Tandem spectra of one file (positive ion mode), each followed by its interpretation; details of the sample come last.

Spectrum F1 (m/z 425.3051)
57.071(0.17) C4H9+;69.070(1.00) C5H9+;83.086(0.26) C6H11+;125.132(0.10) C9H17+;173.096(0.08) C12H13O+;199.112(0.13) C14H15O+;201.127(0.15) C14H17O+;217.122(0.12) C14H17O2+;255.137(0.11);265.158(0.22);281.154(0.14) C19H21O2+;283.169(0.12) C19H23O2+;407.294(0.60);425.306(0.17) C28H41O3+ precursor
Interpretation: Ion formula C28H41O3+; adduct and structure open. It comes off at 5.2 min.

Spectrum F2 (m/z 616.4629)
57.071(0.35) C4H9+;59.050(0.12) C3H7O+;71.086(0.38) C5H11+;73.065(0.08) C4H9O+;83.086(0.12) C6H11+;85.102(0.39) C6H13+;87.045(0.09) C4H7O2+;89.060(1.00) C4H9O2+;117.091(0.09) C6H13O2+;131.070(0.04) C6H11O3+;133.086(0.51) C6H13O3+;141.164(0.05);177.112(0.11) C8H17O4+;303.346(0.03)
Interpretation: Level 3: related to the [M+NH4]+ ion of Polidocanol, CCCCCCCCCCCCOCCOCCOCCOCCOCCOCCOCCOCCOCCO, with +O (+15.9949 Da). Likely C30H62O11, observed as [M+NH4]+. Reads as an extra oxygen (hydroxylated or oxidized form). The scaffold is a hypothesis. It comes off at 4.9 min.

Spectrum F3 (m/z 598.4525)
57.034(1.00) C3H5O+;59.050(0.29) C3H7O+;81.070(0.05) C6H9+;97.065(0.02);99.081(0.22) C6H11O+;101.096(0.04) C6H13O+;115.076(0.13) C6H11O2+;117.091(0.06) C6H13O2+;157.122(0.25) C9H17O2+
Interpretation: Likely formula C30H60O10 ([M+NH4]+, ion C30H64NO10+). Class: Organooxygen compounds. It comes off at 5.0 min.
Structure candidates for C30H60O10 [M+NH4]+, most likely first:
  C=CCOCC(C)OCC(C)OCC(C)OCC(C)OCC(C)OCC(C)OCC(C)OCC(C)OCC(C)O (in silico) 0.18
  C=CCOC(C)COC(C)COC(C)COC(C)COC(C)COC(C)COC(C)COC(C)COC(C)CO (in silico) 0.05
  other 0.77

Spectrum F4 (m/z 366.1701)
91.055(0.67) C7H7+;103.055(0.11) C8H7+;105.070(0.09) C8H9+;131.050(0.10) C9H7O+;172.112(0.17) C12H14N+;200.107(0.11) C13H14NO+;228.101(0.14);232.112(0.22) C17H14N+;269.011(0.09);274.159(1.00) C20H20N+;281.082(0.14) C17H13O4+;302.154(0.11) C21H20NO+;303.318(0.09);320.164(0.88)
Interpretation: Ion formula C22H24NO4+; adduct and structure open. It comes off at 4.9 min.

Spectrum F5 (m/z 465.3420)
53.003(0.02);57.034(1.00) C3H5O+;59.050(0.31) C3H7O+;81.070(0.05) C6H9+;97.065(0.03);99.081(0.11) C6H11O+;115.076(0.11) C6H11O2+;117.091(0.03);157.122(0.12) C9H17O2+
Interpretation: Ion formula C24H49O8+; adduct and structure open. Class: Organooxygen compounds. It comes off at 4.6 min.

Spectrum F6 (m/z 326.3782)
57.071(0.03) C4H9+;58.066(0.01) C3H8N+;67.055(0.01);71.086(0.01) C5H11+;85.101(0.01) C6H13+;91.055(0.01);103.055(0.01);105.070(0.01);178.159(0.03);184.206(0.01) C12H26N+;186.222(0.12) C12H28N+;217.155(0.04);303.338(0.01);326.378(1.00) C22H48N+ precursor
Interpretation: Didecyl-dimethylammonium, CCCCCCCCCC[N+](C)(C)CCCCCCCCCC or a close isomer (C22H48N, [M]+). Class: Organonitrogen compounds. It comes off at 5.2 min.
Structure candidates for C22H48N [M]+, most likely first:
  Didecyl-dimethylammonium, CCCCCCCCCC[N+](C)(C)CCCCCCCCCC 0.95
  other 0.05

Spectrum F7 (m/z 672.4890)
57.034(0.08) C3H5O+;59.050(1.00) C3H7O+;97.065(0.02);99.081(0.02);115.076(0.12) C6H11O2+;117.091(0.22) C6H13O2+;175.133(0.04)
Interpretation: Likely formula C33H66O12 ([M+NH4]+, ion C33H70NO12+). Class: Organooxygen compounds. It comes off at 4.6 min.
Structure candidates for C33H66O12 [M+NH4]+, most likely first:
  CC(O)COC(C)COC(C)COC(C)COC(C)COC(C)COC(C)COC(C)COC(C)COC(C)COCC1CO1 (in silico) 0.08
  CC(CO)OCC(C)OCC(C)OCC(C)OCC(C)OCC(C)OCC(C)OCC(C)OCC(C)OCC(C)OCC1CO1 (in silico) 0.03
  other 0.89

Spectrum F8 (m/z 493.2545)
57.070(0.14) C4H9+;69.070(0.07) C5H9+;71.086(0.16) C5H11+;81.070(0.07) C6H9+;95.086(0.13) C7H11+;109.101(0.08) C8H13+;176.992(0.42) C3H7NaO5P+;195.003(1.00) C3H9NaO6P+;269.040(0.11) C6H15NaO8P+;299.258(0.63);303.331(0.21);401.205(0.16);475.243(0.07);493.253(0.40) C21H43NaO9P+ precursor
Interpretation: [M+Na]+ of LPG 15:0, C21H43O9P. It comes off at 5.0 min.

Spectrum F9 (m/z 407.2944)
57.071(0.15) C4H9+;69.070(1.00) C5H9+;83.086(0.26) C6H11+;95.086(0.09) C7H11+;173.096(0.16) C12H13O+;183.117(0.11) C14H15+;199.112(0.53) C14H15O+;227.143(0.09) C16H19O+;237.127(0.39) C17H17O+;263.143(0.14) C19H19O+;265.158(0.28);281.153(0.17);389.283(0.15);407.294(0.30) C28H39O2+ precursor
Interpretation: Ion formula C28H39O2+; adduct and structure open. It comes off at 5.5 min.

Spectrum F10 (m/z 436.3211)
79.055(0.03) C6H7+;81.070(0.02) C6H9+;98.984(0.02);103.055(0.12) C8H7+;107.050(0.09) C7H7O+;131.049(0.08) C9H7O+;137.000(0.03);155.011(0.05);178.160(0.03) C12H20N+;288.269(0.25) C20H34N+;303.333(0.03);364.233(0.02);390.311(0.02);436.320(1.00) C29H42NO2+ precursor
Interpretation: Ion formula C29H42NO2+; adduct and structure open. It comes off at 5.0 min.

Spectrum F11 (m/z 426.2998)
55.055(0.39) C4H7+;57.071(0.05) C4H9+;69.070(0.05) C5H9+;73.065(0.20) C4H9O+;150.128(0.06) C10H16N+;154.159(0.05) C10H20N+;205.076(0.11);233.071(0.14);251.081(0.31);279.077(0.23);298.180(0.35) C19H24NO2+;300.197(0.06) C19H26NO2+;302.210(0.05);426.300(1.00) C27H40NO3+ precursor
Interpretation: Ion formula C27H40NO3+; adduct and structure open. This ion alone may not settle the call. It comes off at 4.7 min.

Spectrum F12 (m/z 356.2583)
93.070(0.25) C7H9+;105.070(0.13) C8H9+;107.086(0.36) C8H11+;121.101(0.18) C9H13+;135.117(0.27) C10H15+;149.133(0.21) C11H17+;150.128(0.20) C10H16N+;164.143(0.45) C11H18N+;165.151(0.16);178.159(0.27) C12H20N+;191.180(0.64) C14H23+;207.198(0.52);310.252(0.15);356.259(1.00) C23H34NO2+ precursor
Interpretation: Ion formula C23H34NO2+; adduct and structure open. It comes off at 5.0 min.

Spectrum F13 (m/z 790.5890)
57.034(0.08) C3H5O+;59.050(1.00) C3H7O+;74.097(0.08);89.060(0.12) C4H9O2+;99.081(0.04);115.075(0.04) C6H11O2+;117.091(0.26) C6H13O2+;133.086(0.06) C6H13O3+;175.132(0.04);217.174(0.03);217.199(0.14);303.329(0.06);458.812(0.03);730.045(0.03)
Interpretation: Likely formula C39H80O14 ([M+NH4]+, ion C39H84NO14+). Class: Organooxygen compounds. It comes off at 5.4 min.
Structure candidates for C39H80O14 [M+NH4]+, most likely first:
  CC(O)COC(C)COC(C)COC(C)COC(C)COC(C)COC(C)COC(C)COC(C)COC(C)COC(C)COC(C)COC(C)CO 0.52
  other 0.48

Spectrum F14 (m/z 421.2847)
69.070(0.03);121.100(0.04);130.065(0.04);135.117(0.04) C10H15+;136.112(0.04) C9H14N+;144.081(0.08) C10H10N+;146.060(0.41) C9H8NO+;162.128(0.03);177.164(0.03);188.071(0.41) C11H10NO2+;204.173(0.04);234.222(1.00) C16H28N+;292.226(0.07);421.284(0.45) C27H37N2O2+ precursor
Interpretation: Ion formula C27H37N2O2+; adduct and structure open. It comes off at 4.6 min.

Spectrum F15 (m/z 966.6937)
74.097(0.04);78.044(0.04);87.045(0.07) C4H7O2+;89.060(1.00) C4H9O2+;117.091(0.05) C6H13O2+;133.086(0.22) C6H13O3+;177.112(0.17) C8H17O4+;231.181(0.05);303.337(0.07);663.089(0.05);897.773(0.04)
Interpretation: Likely formula C47H96O18 ([M+NH4]+, ion C47H100NO18+). It comes off at 4.9 min.
Structure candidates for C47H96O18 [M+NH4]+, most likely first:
  CCCCCCCCCCCCCOCCOCCOCCOCCOCCOCCOCCOCCOCCOCCOCCOCCOCCOCCOCCOCCOCCO 0.30
  CC(C)CCCCCCCCCCOCCOCCOCCOCCOCCOCCOCCOCCOCCOCCOCCOCCOCCOCCOCCOCCOCCO 0.11
  other 0.59

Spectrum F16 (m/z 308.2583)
136.112(0.09) C9H14N+;150.128(0.06) C10H16N+;164.144(0.17) C11H18N+;178.159(0.06);192.174(0.06);206.191(0.12) C14H24N+;216.952(0.09);222.150(0.04) C13H20NO2+;236.165(0.05) C14H22NO2+;250.180(0.06) C15H24NO2+;252.195(0.04);264.197(0.04) C16H26NO2+;278.212(0.05) C17H28NO2+;308.259(1.00) C19H34NO2+ precursor
Interpretation: Ion formula C19H34NO2+; adduct and structure open. It comes off at 5.1 min.

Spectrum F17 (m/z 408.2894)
79.055(0.04) C6H7+;102.068(0.01);103.055(0.12) C8H7+;105.070(0.02) C8H9+;107.049(0.11) C7H7O+;131.049(0.10) C9H7O+;149.059(0.01);202.160(0.01);216.175(0.01);230.190(0.04) C16H24N+;260.237(0.33) C18H30N+;274.180(0.01);336.195(0.02);408.289(1.00) C27H38NO2+ precursor
Interpretation: Ion formula C27H38NO2+; adduct and structure open. It comes off at 4.7 min.

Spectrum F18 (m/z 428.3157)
103.055(0.04) C8H7+;131.049(0.05) C9H7O+;136.112(0.07) C9H14N+;150.128(0.06) C10H16N+;164.144(0.13) C11H18N+;178.159(0.10) C12H20N+;206.190(0.13) C14H24N+;219.073(0.03);280.206(0.07) C20H26N+;298.180(0.05);326.212(0.03);328.227(0.50) C21H30NO2+;356.258(1.00) C23H34NO2+;428.317(0.14) C27H42NO3+ precursor
Interpretation: Ion formula C27H42NO3+; adduct and structure open. It comes off at 4.6 min.

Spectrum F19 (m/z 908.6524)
87.045(0.09) C4H7O2+;89.060(1.00) C4H9O2+;101.060(0.05) C5H9O2+;117.091(0.20) C6H13O2+;133.086(0.24) C6H13O3+;175.132(0.10);177.112(0.20);219.073(0.17);303.343(0.06);681.707(0.05)
Interpretation: Likely formula C44H90O17 ([M+NH4]+, ion C44H94NO17+). Class: Organooxygen compounds. It comes off at 4.6 min.
Structure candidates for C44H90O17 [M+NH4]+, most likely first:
  CCCCCCCCCCCCOCCOCCOCCOCCOCCOCCOCCOCCOCCOCCOCCOCCOCCOCCOCCOCCO 0.30
  other 0.70

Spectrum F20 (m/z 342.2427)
91.055(0.04) C7H7+;103.055(0.05) C8H7+;131.049(0.08) C9H7O+;150.128(0.07) C10H16N+;164.143(0.12) C11H18N+;178.159(0.04) C12H20N+;193.183(0.05);240.175(0.07) C17H22N+;270.149(0.08) C17H20NO2+;284.165(0.05) C18H22NO2+;286.180(0.22) C18H24NO2+;298.180(0.05) C19H24NO2+;312.196(0.13);342.242(1.00) C22H32NO2+ precursor
Interpretation: Likely formula C22H31NO2 ([M+H]+, ion C22H32NO2+). It comes off at 5.5 min.

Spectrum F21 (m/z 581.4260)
57.034(1.00) C3H5O+;59.050(0.35) C3H7O+;81.070(0.06) C6H9+;97.065(0.03);99.081(0.13) C6H11O+;101.096(0.02);115.076(0.12) C6H11O2+;117.091(0.05) C6H13O2+;157.122(0.14) C9H17O2+;216.899(0.02)
Interpretation: Ion formula C30H61O10+; adduct and structure open. It comes off at 5.0 min.

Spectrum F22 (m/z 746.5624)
57.071(0.48) C4H9+;59.050(0.16) C3H7O+;71.086(0.40) C5H11+;73.066(0.11) C4H9O+;74.097(0.33);85.102(0.19) C6H13+;87.045(0.10) C4H7O2+;89.060(1.00) C4H9O2+;117.091(0.10) C6H13O2+;131.070(0.08) C6H11O3+;133.086(0.39) C6H13O3+;177.112(0.07) C8H17O4+;303.325(0.17);720.983(0.08)
Interpretation: Ion formula C37H80NO13+; adduct and structure open. Class: Organooxygen compounds. It comes off at 5.3 min.

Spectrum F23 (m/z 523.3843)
57.034(1.00) C3H5O+;59.050(0.33) C3H7O+;81.070(0.06) C6H9+;97.065(0.03);99.081(0.14) C6H11O+;115.076(0.12) C6H11O2+;117.091(0.04) C6H13O2+;157.122(0.13) C9H17O2+
Interpretation: Ion formula C27H55O9+; adduct and structure open. It comes off at 4.8 min.

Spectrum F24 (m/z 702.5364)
57.071(0.22) C4H9+;59.050(0.08) C3H7O+;71.086(0.17) C5H11+;73.065(0.05) C4H9O+;74.097(0.07);85.102(0.15) C6H13+;87.044(0.12) C4H7O2+;89.060(1.00) C4H9O2+;117.091(0.04);133.086(0.42) C6H13O3+;177.112(0.09) C8H17O4+;261.970(0.03);265.241(0.03);308.787(0.03)
Interpretation: Likely formula C35H72O12 ([M+NH4]+, ion C35H76NO12+). Class: Organooxygen compounds. It comes off at 5.4 min.
Structure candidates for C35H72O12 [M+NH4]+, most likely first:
  CCCCCCCCCCCCCOCCOCCOCCOCCOCCOCCOCCOCCOCCOCCOCCO 0.30
  CC(C)CCCCCCCCCCOCCOCCOCCOCCOCCOCCOCCOCCOCCOCCOCCO 0.08
  other 0.62

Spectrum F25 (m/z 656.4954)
57.034(1.00) C3H5O+;59.050(0.31) C3H7O+;81.070(0.06) C6H9+;97.065(0.03);99.081(0.20) C6H11O+;101.096(0.03);115.076(0.12) C6H11O2+;117.091(0.06) C6H13O2+;157.122(0.23) C9H17O2+
Interpretation: Likely formula C33H66O11 ([M+NH4]+, ion C33H70NO11+). Class: Organooxygen compounds. It comes off at 5.1 min.
Structure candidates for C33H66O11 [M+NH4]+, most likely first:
  C=CCOCC(C)OCC(C)OCC(C)OCC(C)OCC(C)OCC(C)OCC(C)OCC(C)OCC(C)OCC(C)O (in silico) 0.10
  C=CCOC(C)COC(C)COC(C)COC(C)COC(C)COC(C)COC(C)COC(C)COC(C)COC(C)CO (in silico) 0.08
  CCC(C)(C)C(=O)OCC(C)OCC(C)OCC(C)OCC(C)OCC(C)OCC(C)OCC(C)OCC(C)OCC(C)O 0.03
  C=CCOCCCOCCCOCCCOCCCOCCCOCCCOCCCOCCCOCCCOCC(C)O 0.03
  other 0.76

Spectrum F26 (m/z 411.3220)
55.055(0.09) C4H7+;69.070(0.15) C5H9+;83.061(0.14) C4H7N2+;84.045(0.37) C4H6NO+;105.070(0.09) C8H9+;129.066(0.24) C5H9N2O2+;130.050(1.00) C5H8NO3+;147.076(0.30) C5H11N2O3+;218.247(0.16);232.206(0.08) C16H26N+;233.208(0.17);261.242(0.10) C15H33O3+;327.079(0.09);339.214(0.14)
Interpretation: Likely formula C23H42N2O4 ([M+H]+, ion C23H43N2O4+). Class: Carboxylic acids and derivatives. It comes off at 4.8 min.

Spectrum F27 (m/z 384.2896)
69.071(0.06) C5H9+;103.055(0.05) C8H7+;131.049(0.09) C9H7O+;192.175(0.09) C13H22N+;206.190(0.10) C14H24N+;219.211(0.06) C16H27+;240.174(0.06) C17H22N+;284.164(0.08) C18H22NO2+;286.180(0.20) C18H24NO2+;298.180(0.12) C19H24NO2+;312.196(0.09) C20H26NO2+;326.211(0.09);354.242(0.07);384.290(1.00) C25H38NO2+ precursor
Interpretation: Ion formula C25H38NO2+; adduct and structure open. It comes off at 5.0 min.

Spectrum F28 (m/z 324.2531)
55.055(0.10) C4H7+;87.081(0.20) C5H11O+;101.060(0.06) C5H9O2+;129.128(0.06) C8H17O+;180.138(0.12) C11H18NO+;192.175(0.19) C13H22N+;194.154(0.06) C12H20NO+;207.175(0.10) C14H23O+;238.145(0.06) C13H20NO3+;238.180(0.09) C14H24NO2+;246.220(0.05);250.180(0.07) C15H24NO2+;292.227(0.42) C18H30NO2+;324.254(1.00) C19H34NO3+ precursor
Interpretation: Ion formula C19H34NO3+; adduct and structure open. It comes off at 5.4 min.

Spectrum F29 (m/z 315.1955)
69.070(0.03);131.085(0.05) C10H11+;133.065(0.10);145.065(0.04) C10H9O+;147.080(0.05) C10H11O+;171.081(0.05) C12H11O+;173.095(0.03);187.112(1.00) C13H15O+;199.112(0.10) C14H15O+;213.128(0.07) C15H17O+;219.064(0.04);227.143(0.07) C16H19O+;269.191(0.06) C19H25O+;315.195(0.30) C20H27O3+ precursor
Interpretation: C20H26O3, [M+H]+: 1,4a-dimethyl-9-oxo-7-propan-2-yl-3,4,10,10a-tetrahydro-2H-phenanthrene-1-carboxylic acid or an isomer (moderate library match). CC(C)c1ccc2c(c1)C(=O)CC1C(C)(C(=O)O)CCCC21C. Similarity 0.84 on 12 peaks. It comes off at 5.0 min.

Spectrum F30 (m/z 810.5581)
57.071(0.21) C4H9+;71.086(0.42) C5H11+;74.097(0.11);85.102(0.20) C6H13+;87.044(0.27) C4H7O2+;89.060(1.00) C4H9O2+;121.065(0.13) C8H9O+;131.070(0.07) C6H11O3+;133.086(0.43) C6H13O3+;147.080(0.11) C10H11O+;177.112(0.07) C8H17O4+;247.206(0.21) C17H27O+;291.232(0.20) C19H31O2+;303.336(0.09)
Interpretation: Likely formula C41H76O14 ([M+NH4]+, ion C41H80NO14+). It comes off at 5.2 min.
Structure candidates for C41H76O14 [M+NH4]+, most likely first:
  CCCCCCCCCc1ccc(OCCOCCOCCOCCOCCOCCOCCOCCOCCOCCOCCOCCOCCO)cc1 0.46
  CCCCCCC(C)(C)c1ccc(OCCOCCOCCOCCOCCOCCOCCOCCOCCOCCOCCOCCOCCO)cc1 0.07
  CCC(C)CCC(CC)c1ccc(OCCOCCOCCOCCOCCOCCOCCOCCOCCOCCOCCOCCOCCO)cc1 0.05
  CCCCCC(C)(CC)c1ccc(OCCOCCOCCOCCOCCOCCOCCOCCOCCOCCOCCOCCOCCO)cc1 0.04
  other 0.38

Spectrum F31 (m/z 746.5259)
57.034(0.04);59.050(1.00) C3H7O+;74.097(0.02);103.076(0.09) C5H11O2+;115.076(0.02);117.091(0.13) C6H13O2+;131.070(0.42) C6H11O3+;175.133(0.02)
Interpretation: Likely formula C36H72O14 ([M+NH4]+, ion C36H76NO14+). Class: Organooxygen compounds. It comes off at 4.7 min.
Structure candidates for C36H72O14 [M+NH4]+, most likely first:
  CC(O)COC(C)COC(C)COC(C)COC(C)COC(C)COC(C)COC(C)COC(C)COC(C)COC(C)COCCC(=O)O 0.16
  other 0.84

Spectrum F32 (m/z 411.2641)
87.081(0.18) C5H11O+;118.065(0.09) C8H8N+;130.065(0.13) C9H8N+;144.081(0.15) C10H10N+;146.060(0.77) C9H8NO+;150.128(0.08) C10H16N+;180.138(0.12) C11H18NO+;188.071(0.85) C11H10NO2+;192.175(0.55) C13H22N+;207.174(0.06) C14H23O+;224.201(1.00) C14H26NO+;250.180(0.14) C15H24NO2+;379.237(0.09);411.263(0.33) C25H35N2O3+ precursor
Interpretation: Likely formula C25H34N2O3 ([M+H]+, ion C25H35N2O3+). It comes off at 5.4 min.

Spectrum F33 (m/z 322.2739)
93.070(0.10) C7H9+;107.086(0.21) C8H11+;121.102(0.09) C9H13+;135.117(0.14) C10H15+;149.133(0.13) C11H17+;150.128(0.12) C10H16N+;164.143(0.40) C11H18N+;165.151(0.12);178.159(0.18) C12H20N+;191.179(0.41) C14H23+;206.190(0.11) C14H24N+;207.198(0.28);276.269(0.10) C19H34N+;322.274(1.00) C20H36NO2+ precursor
Interpretation: Likely formula C20H35NO2 ([M+H]+, ion C20H36NO2+). Class: Carboxylic acids and derivatives. It comes off at 5.0 min.

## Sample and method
Organism or sample type: Staphylococcus
Instrument: Q Exactive HF
Preparation in this study: Butanol extraction of culture supernatant; LC-MS/MS on Q Exactive HF.
Medium: BM
Study: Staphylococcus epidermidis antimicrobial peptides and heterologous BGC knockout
